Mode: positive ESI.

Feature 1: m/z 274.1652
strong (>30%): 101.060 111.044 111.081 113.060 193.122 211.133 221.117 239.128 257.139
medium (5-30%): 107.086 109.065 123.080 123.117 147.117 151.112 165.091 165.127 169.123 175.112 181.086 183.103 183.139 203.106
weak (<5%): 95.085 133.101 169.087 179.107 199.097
Ion C13H24NO5+, likely [M+NH4]+ of C13H20O5; structure open. (p = 0.99). tR 5.1 min.
Peaks: 257.139 C13H21O5+ | 239.128 C13H19O4+ | 221.117 C13H17O3+ | 211.133 C12H19O3+ | 203.106 C13H15O2+ | 199.097 C10H15O4+ | 193.122 C12H17O2+ | 183.103 C10H15O3+ | 181.086 C10H13O3+ | 179.107 C11H15O2+ | 175.112 C12H15O+ | 169.123 C10H17O2+ | 169.087 C9H13O3+ | 165.127 C11H17O+ | 165.091 C10H13O2+ | 151.112 C10H15O+ | 147.117 C11H15+ | 133.101 C10H13+ | 123.117 C9H15+ | 113.060 C6H9O2+ | 111.081 C7H11O+ | 111.044 C6H7O2+ | 109.065 C7H9O+ | 107.086 C8H11+ | 101.060 C5H9O2+ | 95.085 C7H11+
Possible structures for C13H20O5 [M+NH4]+ (probability): 37% CC1CC(C)(C2OC(=O)C(C)C(O)C2C)OC1=O | 8% CC(=O)C1(C)CC2(O)CC(C)(C(C)=O)OC2(C)O1 | 55% none of these

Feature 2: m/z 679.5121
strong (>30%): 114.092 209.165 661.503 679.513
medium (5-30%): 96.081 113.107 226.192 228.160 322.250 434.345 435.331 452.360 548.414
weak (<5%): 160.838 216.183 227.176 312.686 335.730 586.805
Composition C36H67N6O6+; not identified further. (p = 0.90). tR 5.2 min.
Peaks: 679.513 precursor | 661.503 C36H65N6O5+ | 452.360 C24H46N5O3+ | 228.160 C12H22NO3+ | 227.176 C12H23N2O2+ | 226.192 C12H24N3O+ | 216.183 C9H22N5O+ | 209.165 C12H21N2O+ | 114.092 C6H12NO+ | 113.107 C6H13N2+ | 96.081 C6H10N+

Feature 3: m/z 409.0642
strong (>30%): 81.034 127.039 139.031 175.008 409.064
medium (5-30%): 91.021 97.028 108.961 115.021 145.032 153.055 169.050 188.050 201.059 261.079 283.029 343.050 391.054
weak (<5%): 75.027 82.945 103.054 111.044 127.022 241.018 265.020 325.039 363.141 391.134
Level 4: C14H10F2N8O3S | [M+H]+. tR 5.3 min.
Peaks: 409.064 precursor | 391.054 C14H9F2N8O2S+ | 343.050 C13H5F2N8O2+ | 201.059 C7H7F2N4O+ | 115.021 C5H7OS+ | 111.044 C6H7O2+ | 97.028 C5H5O2+ | 91.021 C3H7OS+ | 75.027 C3H7S+

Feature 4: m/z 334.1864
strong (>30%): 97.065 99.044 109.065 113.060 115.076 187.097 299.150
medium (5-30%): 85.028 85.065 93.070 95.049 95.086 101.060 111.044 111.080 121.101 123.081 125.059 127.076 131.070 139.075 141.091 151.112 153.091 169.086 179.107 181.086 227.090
Ion C15H28NO7+, likely [M+NH4]+ of C15H24O7; structure open. (p = 0.90). tR 5.3 min.
Peaks: 299.150 C15H23O6+ | 187.097 C9H15O4+ | 181.086 C10H13O3+ | 179.107 C11H15O2+ | 169.086 C9H13O3+ | 153.091 C9H13O2+ | 151.112 C10H15O+ | 141.091 C8H13O2+ | 139.075 C8H11O2+ | 131.070 C6H11O3+ | 127.076 C7H11O2+ | 125.059 C7H9O2+ | 121.101 C9H13+ | 115.076 C6H11O2+ | 113.060 C6H9O2+ | 111.080 C7H11O+ | 111.044 C6H7O2+ | 109.065 C7H9O+ | 101.060 C5H9O2+ | 99.044 C5H7O2+ | 97.065 C6H9O+ | 95.086 C7H11+ | 95.049 C6H7O+ | 93.070 C7H9+ | 85.065 C5H9O+ | 85.028 C4H5O2+

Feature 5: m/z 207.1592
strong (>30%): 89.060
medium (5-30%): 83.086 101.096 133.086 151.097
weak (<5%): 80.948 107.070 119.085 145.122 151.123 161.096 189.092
Best structure, with high confidence: Triethylene glycol monobutyl ether, CCCCOCCOCCOCCO (C10H22O4, [M+H]+). (p = 0.96). tR 5.3 min.
Peaks: 151.097 C6H15O4+ (piece *OCCOCCOCCO) | 145.122 C8H17O2+ (piece *CCOCCOCCCC) | 133.086 C6H13O3+ (piece *CCOCCOCCO) | 107.070 C4H11O3+ (piece *OCCOCCO) | 101.096 C6H13O+ (piece *CCOCCCC) | 89.060 C4H9O2+ (piece *CCOCCO) | 83.086 C6H11+
Possible structures for C10H22O4 [M+H]+ (probability): 96% Triethylene glycol monobutyl ether, CCCCOCCOCCOCCO | 4% none of these

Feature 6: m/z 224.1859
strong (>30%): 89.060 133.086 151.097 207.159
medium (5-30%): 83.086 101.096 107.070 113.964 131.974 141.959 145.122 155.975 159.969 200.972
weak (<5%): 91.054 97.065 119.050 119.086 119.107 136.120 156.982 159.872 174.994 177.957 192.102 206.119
Best structure, with high confidence: Triethylene glycol monobutyl ether, CCCCOCCOCCOCCO (C10H22O4, [M+NH4]+). (p = 0.98). tR 5.3 min.
Peaks: 207.159 C10H23O4+ | 151.097 C6H15O4+ (piece *OCCOCCOCCO) | 145.122 C8H17O2+ (piece *CCOCCOCCCC) | 107.070 C4H11O3+ (piece *OCCOCCO) | 101.096 C6H13O+ (piece *CCOCCCC) | 91.054 C7H7+ | 89.060 C4H9O2+ (piece *CCOCCO) | 83.086 C6H11+
Possible structures for C10H22O4 [M+NH4]+ (probability): 98% Triethylene glycol monobutyl ether, CCCCOCCOCCOCCO | 2% none of these

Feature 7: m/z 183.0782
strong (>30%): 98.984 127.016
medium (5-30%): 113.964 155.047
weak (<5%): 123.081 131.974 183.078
Best structure, with high confidence: Triethyl phosphate, CCOP(=O)(OCC)OCC (C6H15O4P, [M+H]+). Likely class: Organic phosphoric acids and derivatives. (p = 0.98). tR 5.4 min.
Peaks: 183.078 precursor | 155.047 C4H12O4P+ | 127.016 C2H8O4P+ | 98.984 H4O4P+
Possible structures for C6H15O4P [M+H]+ (probability): 98% Triethyl phosphate, CCOP(=O)(OCC)OCC | 2% none of these

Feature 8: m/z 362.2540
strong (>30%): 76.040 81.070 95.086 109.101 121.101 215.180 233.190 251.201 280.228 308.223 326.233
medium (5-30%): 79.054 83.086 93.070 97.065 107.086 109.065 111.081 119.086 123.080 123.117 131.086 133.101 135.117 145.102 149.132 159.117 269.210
Ion C18H36NO6+, likely [M+H]+ of C18H35NO6; structure open. (p = 0.98). tR 5.5 min.
Peaks: 326.233 C18H32NO4+ | 308.223 C18H30NO3+ | 280.228 C17H30NO2+ | 251.201 C16H27O2+ | 233.190 C16H25O+ | 215.180 C16H23+ | 159.117 C12H15+ | 149.132 C11H17+ | 145.102 C11H13+ | 135.117 C10H15+ | 133.101 C10H13+ | 131.086 C10H11+ | 123.117 C9H15+ | 121.101 C9H13+ | 119.086 C9H11+ | 111.081 C7H11O+ | 109.101 C8H13+ | 109.065 C7H9O+ | 107.086 C8H11+ | 97.065 C6H9O+ | 95.086 C7H11+ | 93.070 C7H9+ | 83.086 C6H11+ | 81.070 C6H9+ | 79.054 C6H7+ | 76.040 C2H6NO2+
Possible structures for C18H35NO6 [M+H]+ (probability): 16% O=C(O)CNC(=O)CCCCCCCC(O)C(O)CCCCCCO (in silico) | 84% none of these

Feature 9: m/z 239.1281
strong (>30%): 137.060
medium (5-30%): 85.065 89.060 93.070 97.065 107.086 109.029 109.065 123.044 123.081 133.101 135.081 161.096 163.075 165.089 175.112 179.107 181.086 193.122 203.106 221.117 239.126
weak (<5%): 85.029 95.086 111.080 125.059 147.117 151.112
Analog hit: Dihydrojasmonic Acid | CCCCCC1C(=O)CCC1CC(=O)O | [M+H-H2O]+ | delta +43.9898 | +CO2. That gives C13H19O4+. The scaffold is a hypothesis. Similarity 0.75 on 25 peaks. tR 5.5 min.
Peaks: 239.126 precursor | 221.117 C13H17O3+ | 203.106 C13H15O2+ | 193.122 C12H17O2+ | 179.107 C11H15O2+ | 163.075 C10H11O2+ | 151.112 C10H15O+ | 137.060 C8H9O2+ | 135.081 C9H11O+ | 133.101 C10H13+ | 125.059 C7H9O2+ | 123.044 C7H7O2+ | 111.080 C7H11O+ | 109.065 C7H9O+ | 107.086 C8H11+ | 97.065 C6H9O+ | 95.086 C7H11+ | 93.070 C7H9+

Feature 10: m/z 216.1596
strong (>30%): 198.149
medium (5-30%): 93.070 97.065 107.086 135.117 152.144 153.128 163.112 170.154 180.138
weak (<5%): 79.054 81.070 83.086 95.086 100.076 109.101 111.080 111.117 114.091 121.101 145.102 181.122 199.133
Ion C11H22NO3+, likely [M+H]+ of C11H21NO3; structure open. (p = 1.00). tR 5.8 min.
Peaks: 198.149 C11H20NO2+ | 181.122 C11H17O2+ | 180.138 C11H18NO+ | 170.154 C10H20NO+ | 163.112 C11H15O+ | 153.128 C10H17O+ | 152.144 C10H18N+ | 135.117 C10H15+ | 107.086 C8H11+ | 97.065 C6H9O+ | 95.086 C7H11+ | 93.070 C7H9+
Possible structures for C11H21NO3 [M+H]+ (probability): 19% 11-amino-11-oxoundecanoic acid, NC(=O)CCCCCCCCCC(=O)O (in silico) | 3% 11-amino-2-oxoundecanoic acid, NCCCCCCCCCC(=O)C(=O)O | 78% none of these

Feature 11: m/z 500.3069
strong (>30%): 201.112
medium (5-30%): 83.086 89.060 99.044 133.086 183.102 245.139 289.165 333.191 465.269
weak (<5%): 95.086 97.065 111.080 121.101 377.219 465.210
Ion C22H46NO11+, likely [M+NH4]+ of C22H42O11; structure open. (p = 0.96). tR 6.0 min.
Peaks: 465.269 C22H41O10+ | 245.139 C12H21O5+ | 201.112 C10H17O4+ | 183.102 C10H15O3+ | 133.086 C6H13O3+ | 99.044 C5H7O2+ | 89.060 C4H9O2+ | 83.086 C6H11+

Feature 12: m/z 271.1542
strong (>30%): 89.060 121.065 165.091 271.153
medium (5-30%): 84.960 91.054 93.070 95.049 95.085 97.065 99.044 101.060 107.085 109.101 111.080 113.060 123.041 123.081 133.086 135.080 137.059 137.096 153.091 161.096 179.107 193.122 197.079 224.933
Composition C14H23O5+; not identified further. (p = 1.00). tR 6.2 min.
Peaks: 271.153 precursor | 193.122 C12H17O2+ | 179.107 C11H15O2+ | 165.091 C10H13O2+ | 161.096 C11H13O+ | 153.091 C9H13O2+ | 137.096 C9H13O+ | 135.080 C9H11O+ | 133.086 C6H13O3+ | 121.065 C8H9O+ | 113.060 C6H9O2+ | 111.080 C7H11O+ | 109.101 C8H13+ | 107.085 C8H11+ | 101.060 C5H9O2+ | 99.044 C5H7O2+ | 97.065 C6H9O+ | 95.085 C7H11+ | 95.049 C6H7O+ | 93.070 C7H9+ | 91.054 C7H7+ | 89.060 C4H9O2+

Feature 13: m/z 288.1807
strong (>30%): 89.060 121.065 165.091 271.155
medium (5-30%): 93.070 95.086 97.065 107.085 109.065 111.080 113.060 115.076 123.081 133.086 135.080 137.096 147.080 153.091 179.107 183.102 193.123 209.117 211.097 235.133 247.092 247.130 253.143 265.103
Ion C14H26NO5+, likely [M+NH4]+ of C14H22O5; structure open. (p = 0.97). tR 6.2 min.
Peaks: 271.155 C14H23O5+ | 253.143 C14H21O4+ | 235.133 C14H19O3+ | 211.097 C11H15O4+ | 209.117 C12H17O3+ | 193.123 C12H17O2+ | 183.102 C10H15O3+ | 179.107 C11H15O2+ | 153.091 C9H13O2+ | 147.080 C10H11O+ | 137.096 C9H13O+ | 135.080 C9H11O+ | 133.086 C6H13O3+ | 121.065 C8H9O+ | 115.076 C6H11O2+ | 113.060 C6H9O2+ | 111.080 C7H11O+ | 109.065 C7H9O+ | 107.085 C8H11+ | 97.065 C6H9O+ | 95.086 C7H11+ | 93.070 C7H9+ | 89.060 C4H9O2+

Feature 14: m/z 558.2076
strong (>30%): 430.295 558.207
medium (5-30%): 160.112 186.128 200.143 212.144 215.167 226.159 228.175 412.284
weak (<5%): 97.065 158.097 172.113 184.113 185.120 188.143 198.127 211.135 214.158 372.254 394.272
Not annotated. tR 6.3 min.

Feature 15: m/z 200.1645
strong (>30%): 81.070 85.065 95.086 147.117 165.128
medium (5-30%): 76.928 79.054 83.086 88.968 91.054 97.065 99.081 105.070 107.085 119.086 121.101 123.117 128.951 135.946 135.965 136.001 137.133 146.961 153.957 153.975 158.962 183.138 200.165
Composition C11H22NO2+; not identified further. (p = 0.96). tR 6.3 min.
Peaks: 200.165 precursor | 183.138 C11H19O2+ | 165.128 C11H17O+ | 147.117 C11H15+ | 137.133 C10H17+ | 123.117 C9H15+ | 121.101 C9H13+ | 119.086 C9H11+ | 107.085 C8H11+ | 105.070 C8H9+ | 99.081 C6H11O+ | 97.065 C6H9O+ | 95.086 C7H11+ | 91.054 C7H7+ | 85.065 C5H9O+ | 83.086 C6H11+ | 81.070 C6H9+ | 79.054 C6H7+

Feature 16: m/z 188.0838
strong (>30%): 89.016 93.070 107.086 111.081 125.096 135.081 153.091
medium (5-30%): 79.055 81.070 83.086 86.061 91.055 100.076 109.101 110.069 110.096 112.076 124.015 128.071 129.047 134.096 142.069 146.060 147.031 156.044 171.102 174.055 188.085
Composition C9H15ClNO+; not identified further. This ion alone may not settle the call. (p = 0.94). tR 6.5 min.
Peaks: 188.085 precursor | 134.096 C9H12N+ | 129.047 C7H10Cl+ | 125.096 C8H13O+ | 112.076 C6H10NO+ | 111.081 C7H11O+ | 110.096 C7H12N+ | 109.101 C8H13+ | 107.086 C8H11+ | 100.076 C5H10NO+ | 93.070 C7H9+ | 91.055 C7H7+ | 89.016 C4H6Cl+ | 86.061 C4H8NO+ | 83.086 C6H11+ | 81.070 C6H9+ | 79.055 C6H7+

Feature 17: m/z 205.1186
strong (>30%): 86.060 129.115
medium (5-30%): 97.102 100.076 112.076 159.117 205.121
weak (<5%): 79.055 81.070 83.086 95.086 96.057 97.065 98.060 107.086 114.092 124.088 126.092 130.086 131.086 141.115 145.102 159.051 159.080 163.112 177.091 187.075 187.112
Ion C8H17N2O4+, likely [M+H]+ of C8H16N2O4; structure open. (p = 0.93). tR 6.6 min.
Peaks: 112.076 C6H10NO+ | 100.076 C5H10NO+ | 97.102 C7H13+ | 86.060 C4H8NO+
Possible structures for C8H16N2O4 [M+H]+ (probability): 24% (8-amino-8-oxooctyl) nitrate, NC(=O)CCCCCCCO[N+](=O)[O-] | 76% none of these

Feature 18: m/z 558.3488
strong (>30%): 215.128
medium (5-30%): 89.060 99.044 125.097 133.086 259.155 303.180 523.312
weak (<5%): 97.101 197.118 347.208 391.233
Ion C25H52NO12+, likely [M+NH4]+ of C25H48O12; structure open. (p = 1.00). tR 6.7 min.
Peaks: 523.312 C25H47O11+ | 303.180 C15H27O6+ | 259.155 C13H23O5+ | 215.128 C11H19O4+ | 133.086 C6H13O3+ | 125.097 C8H13O+ | 99.044 C5H7O2+ | 89.060 C4H9O2+
Possible structures for C25H48O12 [M+NH4]+ (probability): 13% O=C(O)CCCCCCCC(=O)OCCOCCOCCOCCOCCOCCOCCOCCO (in silico) | 9% O=C(CCCCCCCC(=O)OCCOCCOCCOCCO)OCCOCCOCCOCCO (in silico) | 78% none of these

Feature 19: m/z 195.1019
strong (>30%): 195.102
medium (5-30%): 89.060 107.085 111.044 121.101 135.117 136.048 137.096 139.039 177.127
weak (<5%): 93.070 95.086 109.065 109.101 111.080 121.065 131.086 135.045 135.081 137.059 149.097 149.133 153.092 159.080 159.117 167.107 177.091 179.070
Ion C11H15O3+, likely [M+H]+ of C11H14O3; structure open. (p = 0.97). tR 6.7 min.
Peaks: 195.102 precursor | 179.070 C10H11O3+ | 177.091 C11H13O2+ | 167.107 C10H15O2+ | 159.080 C11H11O+ | 153.092 C9H13O2+ | 149.097 C10H13O+ | 139.039 C7H7O3+ | 137.096 C9H13O+ | 137.059 C8H9O2+ | 135.081 C9H11O+ | 135.045 C8H7O2+ | 131.086 C10H11+ | 121.101 C9H13+ | 121.065 C8H9O+ | 111.080 C7H11O+ | 111.044 C6H7O2+ | 109.101 C8H13+ | 109.065 C7H9O+ | 107.085 C8H11+ | 95.086 C7H11+ | 93.070 C7H9+

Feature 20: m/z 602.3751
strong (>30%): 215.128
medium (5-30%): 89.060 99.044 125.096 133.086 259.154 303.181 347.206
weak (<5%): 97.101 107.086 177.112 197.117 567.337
Ion C27H56NO13+, likely [M+NH4]+ of C27H52O13; structure open. (p = 0.98). tR 6.8 min.
Peaks: 303.181 C15H27O6+ | 259.154 C13H23O5+ | 215.128 C11H19O4+ | 133.086 C6H13O3+ | 125.096 C8H13O+ | 99.044 C5H7O2+ | 97.101 C7H13+ | 89.060 C4H9O2+
Possible structures for C27H52O13 [M+NH4]+ (probability): 15% O=C(O)CCCCCCCC(=O)OCCOCCOCCOCCOCCOCCOCCOCCOCCO (in silico) | 7% O=C(CCCCCCCC(=O)OCCOCCOCCOCCOCCO)OCCOCCOCCOCCO (in silico) | 78% none of these

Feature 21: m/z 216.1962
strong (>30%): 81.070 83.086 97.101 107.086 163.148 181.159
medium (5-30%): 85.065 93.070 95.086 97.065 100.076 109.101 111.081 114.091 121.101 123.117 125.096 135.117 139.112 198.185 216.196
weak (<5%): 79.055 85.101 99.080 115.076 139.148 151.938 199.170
Composition C12H26NO2+; not identified further. (p = 1.00). tR 6.8 min.
Peaks: 216.196 precursor | 199.170 C12H23O2+ | 198.185 C12H24NO+ | 181.159 C12H21O+ | 163.148 C12H19+ | 139.112 C9H15O+ | 135.117 C10H15+ | 123.117 C9H15+ | 121.101 C9H13+ | 115.076 C6H11O2+ | 114.091 C6H12NO+ | 111.081 C7H11O+ | 109.101 C8H13+ | 107.086 C8H11+ | 100.076 C5H10NO+ | 97.101 C7H13+ | 97.065 C6H9O+ | 95.086 C7H11+ | 93.070 C7H9+ | 85.065 C5H9O+ | 83.086 C6H11+ | 81.070 C6H9+ | 79.055 C6H7+

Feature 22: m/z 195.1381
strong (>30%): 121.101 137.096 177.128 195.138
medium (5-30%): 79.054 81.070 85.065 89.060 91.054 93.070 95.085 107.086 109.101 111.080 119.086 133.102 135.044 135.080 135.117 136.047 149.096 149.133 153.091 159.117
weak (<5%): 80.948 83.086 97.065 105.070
Composition C12H19O2+; not identified further. (p = 1.00). tR 6.8 min.
Peaks: 195.138 precursor | 177.128 C12H17O+ | 159.117 C12H15+ | 153.091 C9H13O2+ | 149.133 C11H17+ | 149.096 C10H13O+ | 137.096 C9H13O+ | 135.117 C10H15+ | 135.080 C9H11O+ | 133.102 C10H13+ | 121.101 C9H13+ | 119.086 C9H11+ | 111.080 C7H11O+ | 109.101 C8H13+ | 107.086 C8H11+ | 105.070 C8H9+ | 97.065 C6H9O+ | 95.085 C7H11+ | 93.070 C7H9+ | 91.054 C7H7+ | 85.065 C5H9O+ | 83.086 C6H11+ | 81.070 C6H9+ | 79.054 C6H7+

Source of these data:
Source given for the study: environmental samples
Instrument: Q Exactive
Run details: setting: dark incubation experiment; extract: PPL solid-phase extraction, methanol eluate; material: seawater dissolved organic matter extract; time: initial
Data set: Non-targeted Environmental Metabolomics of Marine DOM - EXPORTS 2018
